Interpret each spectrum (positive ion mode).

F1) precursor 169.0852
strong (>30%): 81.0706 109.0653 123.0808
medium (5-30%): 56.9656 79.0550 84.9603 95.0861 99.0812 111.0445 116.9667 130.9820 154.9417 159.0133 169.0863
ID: Likely formula C9H12O3 ([M+H]+, ion C9H13O3+).
Peak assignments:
- 79.0550 C6H7+ loss of C3H6O3
- 81.0706 C6H9+ loss of C3H4O3
- 95.0861 C7H11+ loss of C2H2O3
- 99.0812 C6H11O+ loss of C3H2O2
- 109.0653 C7H9O+ loss of C2H4O2
- 111.0445 C6H7O2+ loss of C3H6O
- 123.0808 C8H11O+ loss of CH2O2
- 169.0863 precursor
Chance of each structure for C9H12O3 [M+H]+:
- 3-methyl-2-(3-oxobutyl)-2H-furan-5-one, CC(=O)CCC1OC(=O)C=C1C 0.18
- 3,5-dimethyl-5-(2-oxopropyl)furan-2-one, CC(=O)CC1(C)C=C(C)C(=O)O1 0.14
- CC(=O)CCC1=C(C)COC1=O (in silico) 0.07
- CC(=O)CC1OC(=O)C(C)=C1C (in silico) 0.03
- not listed 0.58

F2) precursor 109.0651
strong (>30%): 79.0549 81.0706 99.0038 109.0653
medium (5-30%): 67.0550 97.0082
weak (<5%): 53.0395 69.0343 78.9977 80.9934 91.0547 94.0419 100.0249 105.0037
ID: Composition C7H9O+; not identified further.
Peak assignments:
- 53.0395 C4H5+ loss of C3H4O
- 67.0550 C5H7+ loss of C2H2O
- 79.0549 C6H7+ loss of CH2O
- 81.0706 C6H9+ loss of CO
- 91.0547 C7H7+ loss of H2O
- 109.0653 precursor
Chance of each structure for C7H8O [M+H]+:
- Benzyl alcohol, OCc1ccccc1 0.23
- not listed 0.77

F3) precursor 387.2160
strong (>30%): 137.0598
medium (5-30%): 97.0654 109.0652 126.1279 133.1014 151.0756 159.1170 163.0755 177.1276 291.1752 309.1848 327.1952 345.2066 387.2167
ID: Likely formula C23H30O5 ([M+H]+, ion C23H31O5+). Likely class: Steroids and steroid derivatives.
Peak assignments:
- 97.0654 C6H9O+
- 109.0652 C7H9O+
- 133.1014 C10H13+
- 137.0598 C8H9O2+
- 151.0756 C9H11O2+
- 159.1170 C12H15+
- 163.0755 C10H11O2+
- 177.1276 C12H17O+
- 291.1752 C21H23O+ loss of C2H8O4
- 345.2066 C21H29O4+ loss of C2H2O
- 387.2167 precursor
Chance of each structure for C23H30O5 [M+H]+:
- CC(=O)OCC(=O)C1CCC2C3CCC4=CC(O)=CC(=O)C4(C)C3CCC12C 0.18
- CC(=O)OCC(=O)C1CCC2C3CC=C4CC(=O)CCC4(C)C3C(=O)CC12C 0.14
- CC(=O)OCC(=O)C1CCC2C3CCC4=CC(=O)C(O)=CC4(C)C3CCC12C 0.11
- CC(=O)OCC(=O)C1CCC2C3CCC4=CC(=O)CCC4(C=O)C3CCC12C 0.11
- CC(=O)OCC(=O)C1CCC2C3CC(=O)C4=CC(=O)CCC4(C)C3CCC12C 0.07
- not listed 0.39

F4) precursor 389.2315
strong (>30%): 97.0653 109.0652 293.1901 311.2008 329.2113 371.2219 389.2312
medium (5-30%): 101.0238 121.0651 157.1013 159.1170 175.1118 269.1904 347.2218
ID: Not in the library, but it fragments like Clascoterone (CCC(=O)OC1(C(=O)CO)CCC2C3CC=C4CC(=O)CCC4(C)C3CCC21C) offset by -14.0157 = -CH2. (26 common, 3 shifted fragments) Likely C23H32O5, observed as [M+H]+. The scaffold is a hypothesis.
Peak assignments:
- 97.0653 C6H9O+
- 109.0652 C7H9O+
- 121.0651 C8H9O+
- 157.1013 C12H13+
- 159.1170 C12H15+
- 175.1118 C12H15O+
- 269.1904 C19H25O+
- 293.1901 C21H25O+ loss of C2H8O4
- 311.2008 C21H27O2+ loss of C2H6O3
- 329.2113 C21H29O3+ loss of C2H4O2
- 389.2312 precursor

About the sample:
Mass spectrometer: Q Exactive
Preparation in this study: Chemical standards in plate wells, analysed by LC-MS/MS on a Q Exactive.
Material: chemical standards (plate 2)
Run type: standard
Method: Q Exactive, re-run after instrument repair
Dataset: MSMS-Chooser - GNPS00002 CORRECT
Tags: GNPS, MSMS-Chooser, Chemical Standards
MassIVE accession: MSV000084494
